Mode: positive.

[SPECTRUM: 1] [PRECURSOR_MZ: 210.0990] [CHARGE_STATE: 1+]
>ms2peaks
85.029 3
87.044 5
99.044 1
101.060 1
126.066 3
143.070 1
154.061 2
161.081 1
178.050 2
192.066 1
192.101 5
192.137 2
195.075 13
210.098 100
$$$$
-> C8H12N5O2+; most likely C8H11N5O2 as [M+H]+. No structure assigned. (p = 0.93). RT 1.7 min.
Fragment ions: 85.029: C4H5O2+; 87.044: C4H7O2+; 99.044: C5H7O2+; 101.060: C5H9O2+; 126.066: C5H8N3O+ loss of C3H4N2O; 154.061: C6H8N3O2+ loss of C2H4N2; 178.050: C7H6N4O2+•; 195.075: C7H9N5O2+•; 210.098: C8H12N5O2+ precursor

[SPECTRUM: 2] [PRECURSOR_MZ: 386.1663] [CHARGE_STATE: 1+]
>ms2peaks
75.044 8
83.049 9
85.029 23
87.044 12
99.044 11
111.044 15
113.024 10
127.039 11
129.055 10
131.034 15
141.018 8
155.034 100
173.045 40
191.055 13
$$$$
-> C14H28NO11+; most likely C14H24O11 as [M+NH4]+. No structure assigned. (p = 1.00). RT 1.8 min.
Fragment ions: 75.044: C3H7O2+; 83.049: C5H7O+; 85.029: C4H5O2+; 87.044: C4H7O2+; 99.044: C5H7O2+; 111.044: C6H7O2+; 113.024: C5H5O3+; 127.039: C6H7O3+; 129.055: C6H9O3+; 131.034: C5H7O4+; 141.018: C6H5O4+; 155.034: C7H7O4+; 173.045: C7H9O5+; 191.055: C7H11O6+

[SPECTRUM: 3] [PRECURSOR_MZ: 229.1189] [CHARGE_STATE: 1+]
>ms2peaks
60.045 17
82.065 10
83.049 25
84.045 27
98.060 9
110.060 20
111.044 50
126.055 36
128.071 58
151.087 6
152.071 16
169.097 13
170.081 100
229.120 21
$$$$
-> Ion formula C10H17N2O4+; adduct and structure open. (p = 1.00). RT 1.9 min.
Chance of each structure for C10H18N2O5 [M+H-H2O]+: CC(=O)NC1C(O)OC(C)C(O)C1NC(C)=O, p=0.07; 2,4-diacetamido-2,4,6-trideoxy-altrose, CC(=O)NC1C(C)OC(O)C(NC(C)=O)C1O, p=0.05; none of these, p=0.88
Fragment ions: 60.045: C2H6NO+; 82.065: C5H8N+; 83.049: C5H7O+; 84.045: C4H6NO+; 98.060: C5H8NO+; 110.060: C6H8NO+; 111.044: C6H7O2+; 126.055: C6H8NO2+; 128.071: C6H10NO2+; 151.087: C8H11N2O+ loss of C2H6O3; 152.071: C8H10NO2+ loss of C2H7NO2; 169.097: C8H13N2O2+ loss of C2H4O2; 170.081: C8H12NO3+ loss of C2H5NO; 229.120: C10H17N2O4+ precursor

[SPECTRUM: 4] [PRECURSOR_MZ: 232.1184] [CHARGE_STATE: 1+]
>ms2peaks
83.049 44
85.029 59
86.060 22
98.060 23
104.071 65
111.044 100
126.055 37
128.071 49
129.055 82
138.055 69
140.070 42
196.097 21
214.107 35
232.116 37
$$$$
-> Ion formula C10H18NO5+; adduct and structure open. (p = 1.00). RT 1.5 min.
Fragment ions: 83.049: C5H7O+; 85.029: C4H5O2+; 86.060: C4H8NO+; 98.060: C5H8NO+; 104.071: C4H10NO2+; 111.044: C6H7O2+; 126.055: C6H8NO2+; 128.071: C6H10NO2+; 129.055: C6H9O3+; 138.055: C7H8NO2+ loss of C3H10O3; 140.070: C7H10NO2+ loss of C3H8O3; 196.097: C10H14NO3+ loss of 2 H2O; 214.107: C10H16NO4+ loss of H2O; 232.116: C10H18NO5+ precursor

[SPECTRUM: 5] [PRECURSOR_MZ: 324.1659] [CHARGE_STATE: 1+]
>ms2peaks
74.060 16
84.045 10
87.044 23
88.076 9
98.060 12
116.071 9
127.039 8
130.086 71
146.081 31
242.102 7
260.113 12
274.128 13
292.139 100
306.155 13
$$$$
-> Not annotated. RT 1.4 min.

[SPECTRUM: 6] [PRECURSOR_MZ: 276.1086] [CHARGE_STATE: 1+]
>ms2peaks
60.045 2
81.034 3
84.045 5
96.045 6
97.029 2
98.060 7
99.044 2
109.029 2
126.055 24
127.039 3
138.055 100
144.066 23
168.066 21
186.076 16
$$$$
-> Ion formula C11H18NO7+; adduct and structure open. Likely class: Organooxygen compounds. (p = 1.00). RT 1.7 min.
Fragment ions: 84.045: C4H6NO+; 96.045: C5H6NO+; 98.060: C5H8NO+; 126.055: C6H8NO2+; 138.055: C7H8NO2+; 144.066: C6H10NO3+; 168.066: C8H10NO3+; 186.076: C8H12NO4+ loss of C3H6O3

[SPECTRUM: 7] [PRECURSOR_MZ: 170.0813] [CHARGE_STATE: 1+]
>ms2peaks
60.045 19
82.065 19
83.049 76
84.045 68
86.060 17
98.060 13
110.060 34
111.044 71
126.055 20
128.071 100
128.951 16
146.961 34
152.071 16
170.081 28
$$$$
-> Ion formula C8H12NO3+; adduct and structure open. May be an in-source fragment. (p = 1.00). RT 1.4 min.
Fragment ions: 60.045: C2H6NO+; 82.065: C5H8N+ loss of C3H4O3; 83.049: C5H7O+ loss of C3H5NO2; 84.045: C4H6NO+ loss of C4H6O2; 86.060: C4H8NO+ loss of C4H4O2; 98.060: C5H8NO+ loss of C3H4O2; 110.060: C6H8NO+ loss of C2H4O2; 111.044: C6H7O2+ loss of C2H5NO; 126.055: C6H8NO2+ loss of C2H4O; 128.071: C6H10NO2+ loss of C2H2O; 152.071: C8H10NO2+ loss of H2O; 170.081: C8H12NO3+ precursor

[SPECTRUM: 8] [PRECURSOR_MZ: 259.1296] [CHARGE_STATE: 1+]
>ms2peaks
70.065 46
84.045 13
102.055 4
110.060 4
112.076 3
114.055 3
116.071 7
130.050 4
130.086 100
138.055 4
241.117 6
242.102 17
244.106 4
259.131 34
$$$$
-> C11H19N2O5+; most likely C11H18N2O5 as [M+H]+. No structure assigned. Likely class: Carboxylic acids and derivatives. (p = 0.96). RT 1.8 min.
Chance of each structure for C11H18N2O5 [M+H]+: COC(=O)C1CCCN1C(=O)CCC(N)C(=O)O (in silico), p=0.14; none of these, p=0.86
Fragment ions: 70.065: C4H8N+; 84.045: C4H6NO+; 102.055: C4H8NO2+; 110.060: C6H8NO+; 116.071: C5H10NO2+; 130.086: C6H12NO2+; 138.055: C7H8NO2+; 242.102: C11H16NO5+ loss of NH3; 259.131: C11H19N2O5+ precursor

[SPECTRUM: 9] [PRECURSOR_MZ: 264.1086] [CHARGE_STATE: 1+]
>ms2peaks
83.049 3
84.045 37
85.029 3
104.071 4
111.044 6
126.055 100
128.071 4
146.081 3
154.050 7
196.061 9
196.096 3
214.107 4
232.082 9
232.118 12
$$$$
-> C10H18NO7+; most likely C10H17NO7 as [M+H]+. No structure assigned. (p = 0.90). RT 1.7 min.
Fragment ions: 84.045: C4H6NO+; 111.044: C6H7O2+; 126.055: C6H8NO2+; 128.071: C6H10NO2+; 154.050: C7H8NO3+; 196.061: C9H10NO4+ loss of CH8O3; 232.082: C9H14NO6+ loss of CH4O

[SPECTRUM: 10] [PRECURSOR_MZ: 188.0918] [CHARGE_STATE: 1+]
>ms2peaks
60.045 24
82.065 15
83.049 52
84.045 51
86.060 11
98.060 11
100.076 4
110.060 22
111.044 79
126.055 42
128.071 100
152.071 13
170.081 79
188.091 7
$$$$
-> Ion formula C8H14NO4+; adduct and structure open. (p = 1.00). RT 2.0 min.
Fragment ions: 60.045: C2H6NO+; 82.065: C5H8N+; 83.049: C5H7O+; 84.045: C4H6NO+; 86.060: C4H8NO+; 98.060: C5H8NO+ loss of C3H6O3; 100.076: C5H10NO+ loss of C3H4O3; 110.060: C6H8NO+ loss of C2H6O3; 111.044: C6H7O2+ loss of C2H7NO2; 126.055: C6H8NO2+ loss of C2H6O2; 128.071: C6H10NO2+ loss of C2H4O2; 152.071: C8H10NO2+ loss of 2 H2O; 170.081: C8H12NO3+ loss of H2O; 188.091: C8H14NO4+ precursor

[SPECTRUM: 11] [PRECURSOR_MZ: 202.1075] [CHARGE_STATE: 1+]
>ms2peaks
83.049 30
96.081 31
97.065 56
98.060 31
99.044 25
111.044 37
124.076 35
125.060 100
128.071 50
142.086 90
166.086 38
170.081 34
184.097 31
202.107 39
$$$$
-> Ion formula C9H16NO4+; adduct and structure open. May be an in-source fragment. (p = 1.00). RT 1.7 min.
Fragment ions: 83.049: C5H7O+; 96.081: C6H10N+; 97.065: C6H9O+; 98.060: C5H8NO+; 99.044: C5H7O2+; 111.044: C6H7O2+ loss of C3H9NO2; 124.076: C7H10NO+ loss of C2H6O3; 125.060: C7H9O2+ loss of C2H7NO2; 128.071: C6H10NO2+ loss of C3H6O2; 142.086: C7H12NO2+ loss of C2H4O2; 166.086: C9H12NO2+ loss of 2 H2O; 170.081: C8H12NO3+ loss of CH4O; 184.097: C9H14NO3+ loss of H2O; 202.107: C9H16NO4+ precursor

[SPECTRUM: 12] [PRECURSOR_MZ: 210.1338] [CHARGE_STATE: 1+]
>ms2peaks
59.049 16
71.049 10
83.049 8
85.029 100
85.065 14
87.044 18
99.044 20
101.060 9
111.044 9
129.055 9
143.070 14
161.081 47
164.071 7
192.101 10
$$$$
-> Ion formula C8H20NO5+; adduct and structure open. (p = 1.00). RT 1.5 min.
Fragment ions: 59.049: C3H7O+; 71.049: C4H7O+; 83.049: C5H7O+; 85.029: C4H5O2+; 85.065: C5H9O+; 87.044: C4H7O2+; 99.044: C5H7O2+; 101.060: C5H9O2+; 111.044: C6H7O2+ loss of C2H13NO3; 129.055: C6H9O3+ loss of C2H11NO2; 143.070: C7H11O3+ loss of CH9NO2; 161.081: C7H13O4+ loss of CH7NO

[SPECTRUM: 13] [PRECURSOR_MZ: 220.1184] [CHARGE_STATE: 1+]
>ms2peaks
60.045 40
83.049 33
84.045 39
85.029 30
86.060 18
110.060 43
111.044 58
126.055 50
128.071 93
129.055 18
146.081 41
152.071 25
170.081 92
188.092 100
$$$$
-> C9H18NO5+; most likely C9H17NO5 as [M+H]+. No structure assigned. (p = 0.99). RT 1.4 min.
Fragment ions: 60.045: C2H6NO+; 83.049: C5H7O+; 84.045: C4H6NO+; 85.029: C4H5O2+; 86.060: C4H8NO+; 110.060: C6H8NO+; 111.044: C6H7O2+; 126.055: C6H8NO2+ loss of C3H10O3; 128.071: C6H10NO2+ loss of C3H8O3; 129.055: C6H9O3+ loss of C3H9NO2; 146.081: C6H12NO3+ loss of C3H6O2; 152.071: C8H10NO2+ loss of CH8O3; 170.081: C8H12NO3+ loss of CH6O2; 188.092: C8H14NO4+ loss of CH4O

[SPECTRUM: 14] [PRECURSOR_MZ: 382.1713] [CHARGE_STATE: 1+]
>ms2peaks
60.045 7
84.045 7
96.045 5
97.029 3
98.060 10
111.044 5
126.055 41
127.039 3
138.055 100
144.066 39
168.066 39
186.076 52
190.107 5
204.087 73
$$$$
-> C15H28NO10+; most likely C15H27NO10 as [M+H]+. No structure assigned. Likely class: Organooxygen compounds. (p = 0.99). RT 1.4 min.
Fragment ions: 60.045: C2H6NO+; 84.045: C4H6NO+; 96.045: C5H6NO+; 98.060: C5H8NO+; 111.044: C6H7O2+; 126.055: C6H8NO2+; 138.055: C7H8NO2+; 144.066: C6H10NO3+; 168.066: C8H10NO3+; 186.076: C8H12NO4+; 190.107: C8H16NO4+; 204.087: C8H14NO5+

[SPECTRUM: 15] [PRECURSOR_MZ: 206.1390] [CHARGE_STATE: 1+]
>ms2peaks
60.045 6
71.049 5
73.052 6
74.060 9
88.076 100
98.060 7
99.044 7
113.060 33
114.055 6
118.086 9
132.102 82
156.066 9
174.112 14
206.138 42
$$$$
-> Ion formula C9H20NO4+; adduct and structure open. (p = 0.99). RT 1.6 min.
Fragment ions: 60.045: C2H6NO+; 71.049: C4H7O+; 74.060: C3H8NO+; 88.076: C4H10NO+; 98.060: C5H8NO+; 99.044: C5H7O2+; 113.060: C6H9O2+ loss of C3H11NO2; 118.086: C5H12NO2+ loss of C4H8O2; 132.102: C6H14NO2+ loss of C3H6O2; 174.112: C8H16NO3+ loss of CH4O; 206.138: C9H20NO4+ precursor

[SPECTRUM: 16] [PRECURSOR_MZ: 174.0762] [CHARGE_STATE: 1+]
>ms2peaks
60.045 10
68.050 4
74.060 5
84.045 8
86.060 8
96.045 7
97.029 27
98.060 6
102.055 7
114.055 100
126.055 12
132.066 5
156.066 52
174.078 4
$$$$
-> Ion formula C7H12NO4+; adduct and structure open. (p = 1.00). RT 1.3 min.
Fragment ions: 60.045: C2H6NO+; 68.050: C4H6N+; 74.060: C3H8NO+; 84.045: C4H6NO+ loss of C3H6O3; 86.060: C4H8NO+ loss of C3H4O3; 96.045: C5H6NO+ loss of C2H6O3; 97.029: C5H5O2+ loss of C2H7NO2; 98.060: C5H8NO+ loss of C2H4O3; 102.055: C4H8NO2+ loss of C3H4O2; 114.055: C5H8NO2+ loss of C2H4O2; 126.055: C6H8NO2+ loss of CH4O2; 132.066: C5H10NO3+ loss of C2H2O; 156.066: C7H10NO3+ loss of H2O; 174.078: C7H12NO4+ precursor

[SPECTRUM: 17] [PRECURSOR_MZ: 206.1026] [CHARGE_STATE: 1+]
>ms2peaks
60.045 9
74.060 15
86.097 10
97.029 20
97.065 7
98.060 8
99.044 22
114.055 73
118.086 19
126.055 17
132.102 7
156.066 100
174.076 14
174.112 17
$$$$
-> Ion formula C8H16NO5+; adduct and structure open. (p = 1.00). RT 1.4 min.
Fragment ions: 60.045: C2H6NO+; 74.060: C3H8NO+; 86.097: C5H12N+; 97.029: C5H5O2+; 97.065: C6H9O+; 98.060: C5H8NO+; 99.044: C5H7O2+; 114.055: C5H8NO2+ loss of C3H8O3; 118.086: C5H12NO2+ loss of C3H4O3; 126.055: C6H8NO2+ loss of C2H8O3; 132.102: C6H14NO2+ loss of C2H2O3; 156.066: C7H10NO3+ loss of CH6O2; 174.076: C7H12NO4+ loss of CH4O

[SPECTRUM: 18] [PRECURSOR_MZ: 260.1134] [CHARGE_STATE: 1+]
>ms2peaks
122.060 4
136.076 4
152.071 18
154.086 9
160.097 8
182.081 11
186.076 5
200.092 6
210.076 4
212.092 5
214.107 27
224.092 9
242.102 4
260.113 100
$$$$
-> C11H18NO6+; most likely C11H17NO6 as [M+H]+. No structure assigned. Likely class: Carboxylic acids and derivatives. (p = 0.97). RT 1.4 min.
Fragment ions: 122.060: C7H8NO+; 136.076: C8H10NO+; 152.071: C8H10NO2+; 154.086: C8H12NO2+; 160.097: C7H14NO3+; 182.081: C9H12NO3+ loss of C2H6O3; 186.076: C8H12NO4+ loss of C3H6O2; 200.092: C9H14NO4+ loss of C2H4O2; 210.076: C10H12NO4+ loss of CH6O2; 212.092: C10H14NO4+ loss of CH4O2; 214.107: C10H16NO4+ loss of CH2O2; 224.092: C11H14NO4+ loss of 2 H2O; 242.102: C11H16NO5+ loss of H2O; 260.113: C11H18NO6+ precursor

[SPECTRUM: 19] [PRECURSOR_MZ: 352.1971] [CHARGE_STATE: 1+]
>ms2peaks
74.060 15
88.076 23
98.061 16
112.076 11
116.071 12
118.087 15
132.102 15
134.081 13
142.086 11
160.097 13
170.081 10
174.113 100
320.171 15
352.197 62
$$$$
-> C15H30NO8+; most likely C15H29NO8 as [M+H]+. No structure assigned. Likely class: Organooxygen compounds. (p = 0.96). RT 1.5 min.
Fragment ions: 74.060: C3H8NO+; 88.076: C4H10NO+; 98.061: C5H8NO+; 112.076: C6H10NO+; 116.071: C5H10NO2+; 118.087: C5H12NO2+; 132.102: C6H14NO2+; 134.081: C5H12NO3+; 142.086: C7H12NO2+; 160.097: C7H14NO3+; 170.081: C8H12NO3+; 174.113: C8H16NO3+; 320.171: C14H26NO7+ loss of CH4O; 352.197: C15H30NO8+ precursor

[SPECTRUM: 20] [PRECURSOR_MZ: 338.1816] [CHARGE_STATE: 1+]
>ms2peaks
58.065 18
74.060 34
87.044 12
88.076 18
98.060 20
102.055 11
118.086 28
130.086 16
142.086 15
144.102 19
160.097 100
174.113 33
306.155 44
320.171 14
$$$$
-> No annotation. RT 1.3 min.

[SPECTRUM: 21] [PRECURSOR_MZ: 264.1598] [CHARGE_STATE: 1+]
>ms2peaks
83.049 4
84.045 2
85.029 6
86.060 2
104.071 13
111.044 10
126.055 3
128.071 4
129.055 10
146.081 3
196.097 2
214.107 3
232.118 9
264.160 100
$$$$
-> Ion formula C15H22NO3+; adduct and structure open. (p = 1.00). RT 1.4 min.
Fragment ions: 83.049: C5H7O+; 84.045: C4H6NO+; 85.029: C4H5O2+; 86.060: C4H8NO+; 104.071: C4H10NO2+; 111.044: C6H7O2+; 126.055: C6H8NO2+; 128.071: C6H10NO2+; 129.055: C6H9O3+; 146.081: C6H12NO3+; 196.097: C10H14NO3+ loss of C5H8; 264.160: C15H22NO3+ precursor

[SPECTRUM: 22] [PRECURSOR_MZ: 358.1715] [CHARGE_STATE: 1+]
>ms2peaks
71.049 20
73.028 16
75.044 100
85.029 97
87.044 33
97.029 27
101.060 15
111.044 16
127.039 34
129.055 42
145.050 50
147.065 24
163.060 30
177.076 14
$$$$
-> C13H28NO10+; most likely C13H24O10 as [M+NH4]+. No structure assigned. Likely class: Organooxygen compounds. (p = 0.99). RT 1.3 min.
Fragment ions: 71.049: C4H7O+; 73.028: C3H5O2+; 75.044: C3H7O2+; 85.029: C4H5O2+; 87.044: C4H7O2+; 97.029: C5H5O2+; 101.060: C5H9O2+; 111.044: C6H7O2+; 127.039: C6H7O3+; 129.055: C6H9O3+; 145.050: C6H9O4+; 147.065: C6H11O4+; 163.060: C6H11O5+; 177.076: C7H13O5+

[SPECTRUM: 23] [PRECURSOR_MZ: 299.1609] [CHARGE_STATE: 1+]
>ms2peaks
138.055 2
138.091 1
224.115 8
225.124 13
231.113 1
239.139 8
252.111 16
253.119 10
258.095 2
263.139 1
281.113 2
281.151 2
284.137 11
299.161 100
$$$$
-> C14H23N2O5+; most likely C14H22N2O5 as [M+H]+. No structure assigned. Likely class: Carboxylic acids and derivatives. (p = 0.96). RT 1.5 min.
Fragment ions: 138.055: C7H8NO2+; 138.091: C8H12NO+; 224.115: C11H16N2O3+•; 225.124: C11H17N2O3+ loss of C3H6O2; 231.113: C13H15N2O2+ loss of CH8O3; 239.139: C12H19N2O3+ loss of C2H4O2; 252.111: C12H16N2O4+•; 253.119: C12H17N2O4+ loss of C2H6O; 263.139: C14H19N2O3+ loss of 2 H2O; 281.151: C14H21N2O4+ loss of H2O; 284.137: C13H20N2O5+•; 299.161: C14H23N2O5+ precursor

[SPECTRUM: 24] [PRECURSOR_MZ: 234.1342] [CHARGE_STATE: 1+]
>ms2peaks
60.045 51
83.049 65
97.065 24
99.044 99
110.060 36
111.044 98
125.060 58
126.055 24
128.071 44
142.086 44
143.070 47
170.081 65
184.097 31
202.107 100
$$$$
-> Ion formula C10H20NO5+; adduct and structure open. (p = 1.00). RT 1.8 min.
Fragment ions: 60.045: C2H6NO+; 83.049: C5H7O+; 97.065: C6H9O+; 99.044: C5H7O2+; 110.060: C6H8NO+; 111.044: C6H7O2+; 125.060: C7H9O2+; 126.055: C6H8NO2+; 128.071: C6H10NO2+; 142.086: C7H12NO2+ loss of C3H8O3; 143.070: C7H11O3+ loss of C3H9NO2; 170.081: C8H12NO3+ loss of C2H8O2; 184.097: C9H14NO3+ loss of CH6O2; 202.107: C9H16NO4+ loss of CH4O

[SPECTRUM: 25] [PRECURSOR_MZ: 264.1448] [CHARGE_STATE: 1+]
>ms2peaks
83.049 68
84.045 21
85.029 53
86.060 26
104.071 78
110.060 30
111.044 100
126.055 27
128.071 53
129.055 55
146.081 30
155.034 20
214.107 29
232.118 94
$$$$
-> C11H22NO6+; most likely C11H21NO6 as [M+H]+. No structure assigned. (p = 0.97). RT 1.6 min.
Fragment ions: 83.049: C5H7O+; 84.045: C4H6NO+; 85.029: C4H5O2+; 86.060: C4H8NO+; 104.071: C4H10NO2+; 110.060: C6H8NO+; 111.044: C6H7O2+; 126.055: C6H8NO2+; 128.071: C6H10NO2+; 129.055: C6H9O3+; 146.081: C6H12NO3+; 214.107: C10H16NO4+ loss of CH6O2; 232.118: C10H18NO5+ loss of CH4O

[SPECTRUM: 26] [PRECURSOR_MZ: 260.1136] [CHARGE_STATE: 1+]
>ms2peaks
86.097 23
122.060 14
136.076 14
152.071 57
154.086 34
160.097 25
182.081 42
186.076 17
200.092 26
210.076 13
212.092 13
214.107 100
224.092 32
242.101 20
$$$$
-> No annotation. RT 1.7 min.

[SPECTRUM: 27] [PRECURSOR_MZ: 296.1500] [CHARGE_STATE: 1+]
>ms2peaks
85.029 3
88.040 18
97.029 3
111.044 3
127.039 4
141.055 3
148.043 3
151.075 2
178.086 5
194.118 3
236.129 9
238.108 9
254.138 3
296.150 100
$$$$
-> Ion formula C15H22NO5+; adduct and structure open. (p = 0.99). RT 1.8 min.
Fragment ions: 85.029: C4H5O2+; 88.040: C3H6NO2+; 97.029: C5H5O2+; 111.044: C6H7O2+; 127.039: C6H7O3+; 141.055: C7H9O3+; 151.075: C9H11O2+; 178.086: C10H12NO2+; 194.118: C11H16NO2+; 236.129: C13H18NO3+ loss of C2H4O2; 238.108: C12H16NO4+ loss of C3H6O; 254.138: C13H20NO4+ loss of C2H2O; 296.150: C15H22NO5+ precursor

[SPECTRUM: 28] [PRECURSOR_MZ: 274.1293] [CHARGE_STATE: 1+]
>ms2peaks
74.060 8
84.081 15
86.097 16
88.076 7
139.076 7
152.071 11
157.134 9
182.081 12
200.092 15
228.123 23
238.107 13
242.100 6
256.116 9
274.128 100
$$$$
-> C12H20NO6+; most likely C12H19NO6 as [M+H]+. No structure assigned. Likely class: Carboxylic acids and derivatives. (p = 0.86). RT 1.9 min.
Fragment ions: 74.060: C3H8NO+; 84.081: C5H10N+; 86.097: C5H12N+; 88.076: C4H10NO+; 139.076: C8H11O2+; 152.071: C8H10NO2+; 182.081: C9H12NO3+ loss of C3H8O3; 200.092: C9H14NO4+ loss of C3H6O2; 228.123: C11H18NO4+ loss of CH2O2; 238.107: C12H16NO4+ loss of 2 H2O; 274.128: C12H20NO6+ precursor

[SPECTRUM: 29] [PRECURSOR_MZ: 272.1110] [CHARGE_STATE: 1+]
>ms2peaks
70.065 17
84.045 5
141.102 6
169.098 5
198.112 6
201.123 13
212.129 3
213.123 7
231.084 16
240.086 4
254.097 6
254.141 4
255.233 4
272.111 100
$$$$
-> C10H19NNaO6+; most likely C10H19NO6 as [M+Na]+. No structure assigned. Likely class: Organooxygen compounds. Another ion of the same compound would help confirm this. (p = 0.92). RT 1.5 min.
Fragment ions: 70.065: C4H8N+; 84.045: C4H6NO+; 198.112: C10H16NO3+ loss of H3NaO3; 231.084: C8H16NaO6+ loss of C2H3N; 272.111: C10H19NNaO6+ precursor

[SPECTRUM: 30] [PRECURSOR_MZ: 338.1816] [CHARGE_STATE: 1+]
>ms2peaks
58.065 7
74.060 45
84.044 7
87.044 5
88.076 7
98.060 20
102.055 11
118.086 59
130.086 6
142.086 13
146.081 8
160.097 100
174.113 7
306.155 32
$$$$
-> Ion formula C14H28NO8+; adduct and structure open. Likely class: Organooxygen compounds. (p = 1.00). RT 1.5 min.
Fragment ions: 58.065: C3H8N+; 74.060: C3H8NO+; 84.044: C4H6NO+; 87.044: C4H7O2+; 88.076: C4H10NO+; 98.060: C5H8NO+; 102.055: C4H8NO2+; 118.086: C5H12NO2+; 130.086: C6H12NO2+; 142.086: C7H12NO2+; 146.081: C6H12NO3+; 160.097: C7H14NO3+; 174.113: C8H16NO3+; 306.155: C13H24NO7+ loss of CH4O

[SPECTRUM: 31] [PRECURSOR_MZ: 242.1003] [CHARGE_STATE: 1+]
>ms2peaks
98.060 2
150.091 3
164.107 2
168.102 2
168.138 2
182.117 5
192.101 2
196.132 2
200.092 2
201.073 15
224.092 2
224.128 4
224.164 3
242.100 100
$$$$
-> C9H17NNaO5+; most likely C9H17NO5 as [M+Na]+. No structure assigned. Likely class: Organooxygen compounds. Another ion of the same compound would help confirm this. (p = 0.93). RT 2.0 min.
Fragment ions: 98.060: C5H8NO+; 150.091: C9H12NO+ loss of H5NaO4; 168.102: C9H14NO2+ loss of H3NaO3; 200.092: C9H14NO4+ loss of H3NaO; 201.073: C7H14NaO5+ loss of C2H3N; 242.100: C9H17NNaO5+ precursor

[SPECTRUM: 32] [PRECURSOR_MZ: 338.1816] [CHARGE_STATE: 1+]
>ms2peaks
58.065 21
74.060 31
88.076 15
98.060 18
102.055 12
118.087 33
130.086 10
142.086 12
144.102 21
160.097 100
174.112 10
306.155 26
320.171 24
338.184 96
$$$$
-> No confident match or formula. RT 1.4 min.

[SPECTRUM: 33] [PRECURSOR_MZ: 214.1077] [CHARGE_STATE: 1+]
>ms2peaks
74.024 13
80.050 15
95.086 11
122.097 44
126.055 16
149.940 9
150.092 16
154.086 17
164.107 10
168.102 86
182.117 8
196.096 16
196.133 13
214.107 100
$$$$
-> C10H15NO4, [M+H]+: kainic acid or an isomer (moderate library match). C=C(C)C1CNC(C(=O)O)C1CC(=O)O. (Carboxylic acids and derivatives). RT 1.8 min.
Fragment ions: 74.024: C2H4NO2+; 80.050: C5H6N+; 95.086: C7H11+; 122.097: C8H12N+ loss of C2H4O4; 126.055: C6H8NO2+ loss of C4H8O2; 150.092: C9H12NO+ loss of CH2O2 + H2O; 154.086: C8H12NO2+ loss of C2H4O2; 168.102: C9H14NO2+ loss of CH2O2; 196.096: C10H14NO3+ loss of H2O; 214.107: C10H16NO4+ precursor

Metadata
Listed for the study as a whole: environmental samples, Synechococcus
Instrument: Q Exactive
Material: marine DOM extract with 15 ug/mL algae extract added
Method: positive mode, Q Exactive, MS2 DDA
Title: DOM LCMS Interlab Ring Trial - Lab 2
